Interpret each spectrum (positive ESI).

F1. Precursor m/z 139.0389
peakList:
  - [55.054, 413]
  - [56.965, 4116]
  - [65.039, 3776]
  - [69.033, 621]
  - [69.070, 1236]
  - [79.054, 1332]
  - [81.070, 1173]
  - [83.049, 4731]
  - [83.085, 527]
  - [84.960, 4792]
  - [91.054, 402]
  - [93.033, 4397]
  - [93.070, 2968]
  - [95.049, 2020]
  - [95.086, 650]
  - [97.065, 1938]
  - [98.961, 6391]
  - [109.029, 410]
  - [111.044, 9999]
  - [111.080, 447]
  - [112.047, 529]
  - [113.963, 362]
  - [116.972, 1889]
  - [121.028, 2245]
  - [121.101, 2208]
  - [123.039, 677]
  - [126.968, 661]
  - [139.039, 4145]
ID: Composition C7H7O3+; not identified further. Retention 3.6 min.
Annotated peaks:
  55.054 = C4H7+ (loss of C3O3)
  65.039 = C5H5+ (loss of C2H2O3)
  69.033 = C4H5O+ (loss of C3H2O2)
  83.049 = C5H7O+ (loss of C2O2)
  93.033 = C6H5O+ (loss of CH2O2)
  95.049 = C6H7O+ (loss of CO2)
  109.029 = C6H5O2+ (loss of CH2O)
  111.044 = C6H7O2+ (loss of CO)
  121.028 = C7H5O2+ (loss of H2O)
  139.039 = C7H7O3+ precursor

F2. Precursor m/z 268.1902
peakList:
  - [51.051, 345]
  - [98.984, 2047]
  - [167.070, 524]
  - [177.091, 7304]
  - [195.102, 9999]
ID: Composition C15H26NO3+; not identified further. Retention 3.6 min.
Annotated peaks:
  167.070 = C9H11O3+ (loss of C6H15N)
  195.102 = C11H15O3+ (loss of C4H11N)

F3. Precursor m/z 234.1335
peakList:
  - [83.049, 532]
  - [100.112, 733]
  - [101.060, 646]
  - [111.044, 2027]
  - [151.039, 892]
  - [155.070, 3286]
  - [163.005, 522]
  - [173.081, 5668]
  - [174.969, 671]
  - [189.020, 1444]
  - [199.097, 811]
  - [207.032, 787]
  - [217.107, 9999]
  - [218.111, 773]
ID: Composition C10H20NO5+; not identified further. Retention 3.7 min.
Annotated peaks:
  83.049 = C5H7O+ (loss of C5H13NO4)
  101.060 = C5H9O2+ (loss of C5H11NO3)
  111.044 = C6H7O2+ (loss of C4H13NO3)
  155.070 = C8H11O3+ (loss of C2H9NO2)
  173.081 = C8H13O4+ (loss of C2H7NO)
  199.097 = C10H15O4+ (loss of H2O + NH3)
  217.107 = C10H17O5+ (loss of NH3)

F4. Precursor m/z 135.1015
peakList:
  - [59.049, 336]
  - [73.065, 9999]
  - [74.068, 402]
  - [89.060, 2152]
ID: Composition C6H15O3+; not identified further. Class: Organooxygen compounds. Retention 3.7 min.
Annotated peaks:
  73.065 = C4H9O+ (loss of C2H6O2)
  89.060 = C4H9O2+ (loss of C2H6O)

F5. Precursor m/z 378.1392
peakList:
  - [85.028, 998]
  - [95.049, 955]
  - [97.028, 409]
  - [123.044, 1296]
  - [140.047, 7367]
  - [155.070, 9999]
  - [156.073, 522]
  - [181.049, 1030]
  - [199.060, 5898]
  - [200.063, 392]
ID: [M+NH4]+ of C15H20O10: Glucosyringic acid, COc1cc(C(=O)O)cc(OC)c1OC1OC(CO)C(O)C(O)C1O, or an isomer much like it. Class: Tannins. Retention 3.7 min.
Possible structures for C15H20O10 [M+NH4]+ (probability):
  Glucosyringic acid, COc1cc(C(=O)O)cc(OC)c1OC1OC(CO)C(O)C(O)C1O (0.40)
  Benzoic acid + 1O, 2MeO, O-Hex, COc1cc(C(=O)OC2OC(CO)C(O)C(O)C2O)cc(OC)c1O (0.12)
  none of these (0.48)
Annotated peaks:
  85.028 = C4H5O2+
  95.049 = C6H7O+
  97.028 = C5H5O2+
  123.044 = C7H7O2+
  140.047 = C7H8O3+•
  155.070 = C8H11O3+
  181.049 = C9H9O4+ (loss of C6H15NO6)
  199.060 = C9H11O5+ (loss of C6H13NO5)

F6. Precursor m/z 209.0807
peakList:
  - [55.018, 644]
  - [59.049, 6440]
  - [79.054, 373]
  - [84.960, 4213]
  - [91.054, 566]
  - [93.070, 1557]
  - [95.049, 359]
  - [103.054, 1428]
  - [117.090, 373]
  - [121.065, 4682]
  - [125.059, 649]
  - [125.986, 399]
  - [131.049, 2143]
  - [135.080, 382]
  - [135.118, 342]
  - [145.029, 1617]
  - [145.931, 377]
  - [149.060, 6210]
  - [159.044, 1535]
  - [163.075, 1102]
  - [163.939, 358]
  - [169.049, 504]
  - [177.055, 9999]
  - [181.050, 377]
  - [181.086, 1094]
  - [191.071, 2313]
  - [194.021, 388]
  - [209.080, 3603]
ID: Composition C11H13O4+; not identified further. Retention 3.7 min.
Possible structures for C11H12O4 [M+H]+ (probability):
  Sinapaldehyde, COc1cc(C=CC=O)cc(OC)c1O (0.19)
  Methyl ferulate, COC(=O)C=Cc1ccc(O)c(OC)c1 (0.06)
  none of these (0.75)
Annotated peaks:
  55.018 = C3H3O+ (loss of C8H10O3)
  59.049 = C3H7O+ (loss of C8H6O3)
  91.054 = C7H7+ (loss of C4H6O4)
  93.070 = C7H9+ (loss of C4H4O4)
  103.054 = C8H7+ (loss of C3H6O4)
  121.065 = C8H9O+ (loss of C3H4O3)
  125.059 = C7H9O2+ (loss of C4H4O2)
  131.049 = C9H7O+ (loss of C2H6O3)
  145.029 = C9H5O2+ (loss of C2H8O2)
  149.060 = C9H9O2+ (loss of C2H4O2)
  159.044 = C10H7O2+ (loss of CH6O2)
  163.075 = C10H11O2+ (loss of CH2O2)
  169.049 = C8H9O4+ (loss of C3H4)
  177.055 = C10H9O3+ (loss of CH4O)
  181.086 = C10H13O3+ (loss of CO)
  191.071 = C11H11O3+ (loss of H2O)
  209.080 = C11H13O4+ precursor

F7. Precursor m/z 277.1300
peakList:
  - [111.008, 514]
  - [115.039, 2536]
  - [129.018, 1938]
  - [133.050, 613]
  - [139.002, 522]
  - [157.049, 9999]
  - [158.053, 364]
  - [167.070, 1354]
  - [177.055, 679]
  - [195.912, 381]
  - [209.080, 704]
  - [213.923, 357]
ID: C12H20O7, seen as [M+H]+; assigned to Triethyl citrate, CCOC(=O)CC(O)(CC(=O)OCC)C(=O)OCC. Class: Carboxylic acids and derivatives. Retention 3.7 min.
Possible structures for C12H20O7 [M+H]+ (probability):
  Triethyl citrate, CCOC(=O)CC(O)(CC(=O)OCC)C(=O)OCC (0.91)
  none of these (0.09)
Annotated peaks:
  111.008 = C5H3O3+ (loss of C7H18O4)
  115.039 = C5H7O3+ (loss of C7H14O4)
  129.018 = C5H5O4+ (loss of C7H16O3)
  133.050 = C5H9O4+ (loss of C7H12O3)
  157.049 = C7H9O4+ (loss of C5H12O3)
  167.070 = C9H11O3+ (loss of C3H10O4)
  177.055 = C10H9O3+ (loss of C2H12O4)
  209.080 = C11H13O4+ (loss of CH8O3)

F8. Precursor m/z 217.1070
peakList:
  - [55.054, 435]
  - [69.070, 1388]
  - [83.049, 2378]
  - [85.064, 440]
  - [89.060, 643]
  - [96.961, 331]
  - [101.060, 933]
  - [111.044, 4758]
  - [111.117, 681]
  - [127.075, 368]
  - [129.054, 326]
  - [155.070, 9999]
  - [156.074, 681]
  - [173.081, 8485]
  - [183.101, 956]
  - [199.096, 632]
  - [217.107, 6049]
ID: Composition C10H17O5+; not identified further. Retention 3.8 min.
Annotated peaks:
  55.054 = C4H7+ (loss of C6H10O5)
  69.070 = C5H9+ (loss of C5H8O5)
  83.049 = C5H7O+ (loss of C5H10O4)
  85.064 = C5H9O+ (loss of C5H8O4)
  89.060 = C4H9O2+ (loss of C6H8O3)
  101.060 = C5H9O2+ (loss of C5H8O3)
  111.044 = C6H7O2+ (loss of C4H10O3)
  111.117 = C8H15+ (loss of C2H2O5)
  155.070 = C8H11O3+ (loss of C2H6O2)
  173.081 = C8H13O4+ (loss of C2H4O)
  199.096 = C10H15O4+ (loss of H2O)
  217.107 = C10H17O5+ precursor

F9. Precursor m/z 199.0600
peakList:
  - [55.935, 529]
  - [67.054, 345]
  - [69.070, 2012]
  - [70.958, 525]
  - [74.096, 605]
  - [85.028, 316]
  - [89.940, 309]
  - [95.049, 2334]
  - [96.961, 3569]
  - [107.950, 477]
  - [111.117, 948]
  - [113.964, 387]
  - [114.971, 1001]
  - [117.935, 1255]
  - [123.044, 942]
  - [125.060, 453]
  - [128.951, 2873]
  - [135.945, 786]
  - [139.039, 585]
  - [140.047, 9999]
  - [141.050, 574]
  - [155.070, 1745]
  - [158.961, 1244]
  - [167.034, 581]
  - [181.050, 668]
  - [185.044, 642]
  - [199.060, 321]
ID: Likely formula C9H10O5 ([M+H]+, ion C9H11O5+). Retention 3.8 min.
Possible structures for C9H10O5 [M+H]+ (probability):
  Syringic acid, COc1cc(C(=O)O)cc(OC)c1O (0.16)
  3-Hydroxy-4,5-dimethoxybenzoic acid, COc1cc(C(=O)O)cc(O)c1OC (0.14)
  none of these (0.70)
Annotated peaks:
  69.070 = C5H9+ (loss of C4H2O5)
  95.049 = C6H7O+ (loss of C3H4O4)
  123.044 = C7H7O2+ (loss of C2H4O3)
  125.060 = C7H9O2+ (loss of C2H2O3)
  139.039 = C7H7O3+ (loss of C2H4O2)
  140.047 = C7H8O3+•
  155.070 = C8H11O3+ (loss of CO2)
  167.034 = C8H7O4+ (loss of CH4O)
  181.050 = C9H9O4+ (loss of H2O)
  185.044 = C8H9O5+ (loss of CH2)
  199.060 = C9H11O5+ precursor

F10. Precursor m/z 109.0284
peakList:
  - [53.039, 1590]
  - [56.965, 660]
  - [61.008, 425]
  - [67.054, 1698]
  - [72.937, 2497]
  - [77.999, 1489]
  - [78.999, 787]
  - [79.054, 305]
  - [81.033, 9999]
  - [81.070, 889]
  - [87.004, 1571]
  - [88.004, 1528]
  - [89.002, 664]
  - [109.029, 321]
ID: Composition C6H5O2+; not identified further. Retention 3.8 min.
Possible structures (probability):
  5-Hydroxymethyl-2-furancarboxaldehyde, O=Cc1ccc(CO)o1 as [M+H-H2O]+ (0.09)
  pyrylium-3-carbaldehyde, O=Cc1ccc[o+]c1 as [M]+ (0.04)
  1,4-benzoquinone, O=C1C=CC(=O)C=C1 as [M+H]+ (0.04)
  4-oxohexa-2,5-dienoic acid, C=CC(=O)C=CC(=O)O as [M+H-H2O]+ (0.04)
  none of these (0.79)
Annotated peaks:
  53.039 = C4H5+ (loss of C2O2)
  81.033 = C5H5O+ (loss of CO)
  109.029 = C6H5O2+ precursor

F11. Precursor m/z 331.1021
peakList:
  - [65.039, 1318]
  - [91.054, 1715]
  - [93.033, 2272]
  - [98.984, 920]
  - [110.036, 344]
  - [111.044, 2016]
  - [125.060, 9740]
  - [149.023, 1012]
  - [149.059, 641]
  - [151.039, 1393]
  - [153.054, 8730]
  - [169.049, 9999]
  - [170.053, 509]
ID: Formula only (level 4): C14H18O9, [M+H]+. Retention 3.8 min.
Annotated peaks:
  65.039 = C5H5+
  91.054 = C7H7+
  93.033 = C6H5O+
  111.044 = C6H7O2+
  125.060 = C7H9O2+
  149.023 = C8H5O3+ (loss of C6H14O6)
  149.059 = C9H9O2+ (loss of C5H10O7)
  151.039 = C8H7O3+ (loss of C6H12O6)
  153.054 = C8H9O3+ (loss of C6H10O6)
  169.049 = C8H9O4+ (loss of C6H10O5)

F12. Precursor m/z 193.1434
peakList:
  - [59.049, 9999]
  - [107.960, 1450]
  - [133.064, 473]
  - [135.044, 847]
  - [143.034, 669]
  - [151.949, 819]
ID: Likely formula C9H20O4 ([M+H]+, ion C9H21O4+). Class: Organooxygen compounds. Retention 3.8 min.
Possible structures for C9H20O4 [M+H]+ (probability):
  2-[2-(2-hydroxypropoxy)propoxy]propan-1-ol, CC(O)COC(C)COC(C)CO (0.26)
  3-[3-(3-hydroxypropoxy)propoxy]propan-1-ol, OCCCOCCCOCCCO (0.03)
  none of these (0.71)
Annotated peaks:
  59.049 = C3H7O+ (loss of C6H14O3)

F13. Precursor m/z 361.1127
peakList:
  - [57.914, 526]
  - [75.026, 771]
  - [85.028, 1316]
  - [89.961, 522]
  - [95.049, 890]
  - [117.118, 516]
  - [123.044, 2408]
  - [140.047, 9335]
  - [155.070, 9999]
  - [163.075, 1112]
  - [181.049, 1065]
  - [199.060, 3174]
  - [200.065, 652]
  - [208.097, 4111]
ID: Likely formula C15H20O10 ([M+H]+, ion C15H21O10+). Class: Tannins. Retention 3.8 min.
Possible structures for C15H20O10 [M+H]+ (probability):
  Benzoic acid + 1O, 2MeO, O-Hex, COc1cc(C(=O)OC2OC(CO)C(O)C(O)C2O)cc(OC)c1O (0.29)
  Glucosyringic acid, COc1cc(C(=O)O)cc(OC)c1OC1OC(CO)C(O)C(O)C1O (0.13)
  none of these (0.58)
Annotated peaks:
  85.028 = C4H5O2+
  95.049 = C6H7O+
  123.044 = C7H7O2+
  140.047 = C7H8O3+•
  155.070 = C8H11O3+
  163.075 = C10H11O2+ (loss of C5H10O8)
  181.049 = C9H9O4+ (loss of C6H12O6)
  199.060 = C9H11O5+ (loss of C6H10O5)

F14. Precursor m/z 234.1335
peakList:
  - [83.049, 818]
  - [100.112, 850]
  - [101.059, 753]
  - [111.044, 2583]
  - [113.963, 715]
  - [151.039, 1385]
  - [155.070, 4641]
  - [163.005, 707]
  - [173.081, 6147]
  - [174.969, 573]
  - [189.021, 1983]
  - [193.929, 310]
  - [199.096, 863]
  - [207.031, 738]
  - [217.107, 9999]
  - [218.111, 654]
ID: Composition C10H20NO5+; not identified further. Retention 3.9 min.
Annotated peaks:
  83.049 = C5H7O+ (loss of C5H13NO4)
  101.059 = C5H9O2+ (loss of C5H11NO3)
  111.044 = C6H7O2+ (loss of C4H13NO3)
  155.070 = C8H11O3+ (loss of C2H9NO2)
  173.081 = C8H13O4+ (loss of C2H7NO)
  199.096 = C10H15O4+ (loss of H2O + NH3)
  217.107 = C10H17O5+ (loss of NH3)

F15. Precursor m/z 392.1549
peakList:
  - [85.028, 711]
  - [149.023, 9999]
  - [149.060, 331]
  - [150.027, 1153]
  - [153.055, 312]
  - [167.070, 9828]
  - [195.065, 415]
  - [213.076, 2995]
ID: Likely formula C16H22O10 ([M+NH4]+, ion C16H26NO10+). Retention 3.9 min.
Annotated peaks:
  85.028 = C4H5O2+
  149.023 = C8H5O3+
  167.070 = C9H11O3+
  195.065 = C10H11O4+ (loss of C6H15NO6)
  213.076 = C10H13O5+ (loss of C6H13NO5)

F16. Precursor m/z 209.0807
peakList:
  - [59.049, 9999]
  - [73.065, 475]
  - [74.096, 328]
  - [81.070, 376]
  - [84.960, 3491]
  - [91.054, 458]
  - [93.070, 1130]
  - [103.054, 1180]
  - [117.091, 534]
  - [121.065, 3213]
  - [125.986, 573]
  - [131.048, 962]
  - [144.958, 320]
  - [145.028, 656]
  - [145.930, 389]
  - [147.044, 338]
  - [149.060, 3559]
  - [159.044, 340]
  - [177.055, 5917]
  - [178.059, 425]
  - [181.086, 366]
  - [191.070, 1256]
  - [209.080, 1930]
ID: Composition C11H13O4+; not identified further. Retention 3.9 min.
Annotated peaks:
  59.049 = C3H7O+ (loss of C8H6O3)
  73.065 = C4H9O+ (loss of C7H4O3)
  91.054 = C7H7+ (loss of C4H6O4)
  93.070 = C7H9+ (loss of C4H4O4)
  103.054 = C8H7+ (loss of C3H6O4)
  121.065 = C8H9O+ (loss of C3H4O3)
  131.048 = C9H7O+ (loss of C2H6O3)
  145.028 = C9H5O2+ (loss of C2H8O2)
  149.060 = C9H9O2+ (loss of C2H4O2)
  177.055 = C10H9O3+ (loss of CH4O)
  191.070 = C11H11O3+ (loss of H2O)
  209.080 = C11H13O4+ precursor

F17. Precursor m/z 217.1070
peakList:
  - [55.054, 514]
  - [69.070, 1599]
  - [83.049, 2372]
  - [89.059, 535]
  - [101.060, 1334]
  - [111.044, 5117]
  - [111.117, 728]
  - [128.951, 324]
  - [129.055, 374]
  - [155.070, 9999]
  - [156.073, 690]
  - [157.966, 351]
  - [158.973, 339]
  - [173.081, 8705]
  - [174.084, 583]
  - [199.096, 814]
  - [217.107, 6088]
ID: Composition C10H17O5+; not identified further. Retention 3.9 min.
Annotated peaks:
  55.054 = C4H7+ (loss of C6H10O5)
  69.070 = C5H9+ (loss of C5H8O5)
  83.049 = C5H7O+ (loss of C5H10O4)
  89.059 = C4H9O2+ (loss of C6H8O3)
  101.060 = C5H9O2+ (loss of C5H8O3)
  111.044 = C6H7O2+ (loss of C4H10O3)
  111.117 = C8H15+ (loss of C2H2O5)
  155.070 = C8H11O3+ (loss of C2H6O2)
  173.081 = C8H13O4+ (loss of C2H4O)
  199.096 = C10H15O4+ (loss of H2O)
  217.107 = C10H17O5+ precursor

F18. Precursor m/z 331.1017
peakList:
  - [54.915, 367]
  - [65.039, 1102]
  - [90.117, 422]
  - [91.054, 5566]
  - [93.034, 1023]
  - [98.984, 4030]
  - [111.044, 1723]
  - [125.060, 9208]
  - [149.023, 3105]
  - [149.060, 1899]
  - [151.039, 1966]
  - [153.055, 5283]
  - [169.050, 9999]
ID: C14H19O9+ fits the precursor and fragments; [M+H]+ of C14H18O9. Structure not assigned. Retention 4.0 min.
Annotated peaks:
  65.039 = C5H5+
  91.054 = C7H7+
  93.034 = C6H5O+
  111.044 = C6H7O2+
  125.060 = C7H9O2+
  149.023 = C8H5O3+ (loss of C6H14O6)
  149.060 = C9H9O2+ (loss of C5H10O7)
  151.039 = C8H7O3+ (loss of C6H12O6)
  153.055 = C8H9O3+ (loss of C6H10O6)
  169.050 = C8H9O4+ (loss of C6H10O5)

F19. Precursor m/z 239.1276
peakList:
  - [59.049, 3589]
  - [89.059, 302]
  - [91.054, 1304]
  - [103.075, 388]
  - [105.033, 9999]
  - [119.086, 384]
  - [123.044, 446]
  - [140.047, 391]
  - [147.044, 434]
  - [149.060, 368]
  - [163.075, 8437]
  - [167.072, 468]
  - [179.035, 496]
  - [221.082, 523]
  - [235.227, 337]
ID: Likely formula C13H18O4 ([M+H]+, ion C13H19O4+). Retention 4.0 min.
Possible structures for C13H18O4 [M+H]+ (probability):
  2-[2-(2-methoxyethoxy)ethoxy]-1-phenylethanone, COCCOCCOCC(=O)c1ccccc1 (0.14)
  1-(2-hydroxypropoxy)propan-2-yl benzoate, CC(O)COCC(C)OC(=O)c1ccccc1 (0.09)
  none of these (0.77)
Annotated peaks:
  59.049 = C3H7O+ (loss of C10H12O3)
  91.054 = C7H7+ (loss of C6H12O4)
  105.033 = C7H5O+ (loss of C6H14O3)
  123.044 = C7H7O2+ (loss of C6H12O2)
  163.075 = C10H11O2+ (loss of C3H8O2)

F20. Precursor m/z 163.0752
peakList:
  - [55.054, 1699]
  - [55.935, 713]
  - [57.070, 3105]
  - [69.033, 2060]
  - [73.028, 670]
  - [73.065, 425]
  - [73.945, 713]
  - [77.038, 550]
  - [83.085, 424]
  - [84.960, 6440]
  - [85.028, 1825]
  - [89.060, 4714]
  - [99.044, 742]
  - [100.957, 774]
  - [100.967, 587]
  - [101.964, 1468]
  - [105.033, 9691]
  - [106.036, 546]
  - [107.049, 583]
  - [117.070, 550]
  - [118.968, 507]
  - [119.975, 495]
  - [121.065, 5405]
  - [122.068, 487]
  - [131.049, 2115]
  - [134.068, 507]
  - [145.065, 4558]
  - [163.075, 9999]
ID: Composition C10H11O2+; not identified further. Possibly formed in the source. Retention 4.0 min.
Annotated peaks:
  55.054 = C4H7+ (loss of C6H4O2)
  69.033 = C4H5O+ (loss of C6H6O)
  73.028 = C3H5O2+ (loss of C7H6)
  77.038 = C6H5+ (loss of C4H6O2)
  85.028 = C4H5O2+ (loss of C6H6)
  99.044 = C5H7O2+ (loss of C5H4)
  105.033 = C7H5O+ (loss of C3H6O)
  107.049 = C7H7O+ (loss of C3H4O)
  117.070 = C9H9+ (loss of CH2O2)
  121.065 = C8H9O+ (loss of C2H2O)
  131.049 = C9H7O+ (loss of CH4O)
  145.065 = C10H9O+ (loss of H2O)
  163.075 = C10H11O2+ precursor

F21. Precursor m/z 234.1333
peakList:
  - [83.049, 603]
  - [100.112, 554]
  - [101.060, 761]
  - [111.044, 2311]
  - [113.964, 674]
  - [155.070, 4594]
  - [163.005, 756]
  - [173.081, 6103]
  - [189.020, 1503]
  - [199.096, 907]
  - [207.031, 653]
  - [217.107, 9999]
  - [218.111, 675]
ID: Composition C10H20NO5+; not identified further. Retention 4.1 min.
Annotated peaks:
  83.049 = C5H7O+ (loss of C5H13NO4)
  101.060 = C5H9O2+ (loss of C5H11NO3)
  111.044 = C6H7O2+ (loss of C4H13NO3)
  155.070 = C8H11O3+ (loss of C2H9NO2)
  173.081 = C8H13O4+ (loss of C2H7NO)
  199.096 = C10H15O4+ (loss of H2O + NH3)
  217.107 = C10H17O5+ (loss of NH3)

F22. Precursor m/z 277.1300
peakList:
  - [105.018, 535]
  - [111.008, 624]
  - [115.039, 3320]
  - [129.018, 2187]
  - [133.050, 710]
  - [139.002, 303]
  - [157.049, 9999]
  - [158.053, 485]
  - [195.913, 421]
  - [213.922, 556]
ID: C12H20O7, seen as [M+H]+; assigned to Triethyl citrate, CCOC(=O)CC(O)(CC(=O)OCC)C(=O)OCC. Class: Carboxylic acids and derivatives. Retention 4.1 min.
Possible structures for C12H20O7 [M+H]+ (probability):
  Triethyl citrate, CCOC(=O)CC(O)(CC(=O)OCC)C(=O)OCC (0.93)
  none of these (0.07)
Annotated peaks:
  105.018 = C3H5O4+ (loss of C9H16O3)
  111.008 = C5H3O3+ (loss of C7H18O4)
  115.039 = C5H7O3+ (loss of C7H14O4)
  129.018 = C5H5O4+ (loss of C7H16O3)
  133.050 = C5H9O4+ (loss of C7H12O3)
  157.049 = C7H9O4+ (loss of C5H12O3)

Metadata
Listed for the study as a whole: Bacteria, Fungi
Instrument: Q Exactive Plus
Extract: 50% methanol soak
Material: wood shavings extract
Method: reverse phase LC-MS/MS, Q Exactive Plus
Title: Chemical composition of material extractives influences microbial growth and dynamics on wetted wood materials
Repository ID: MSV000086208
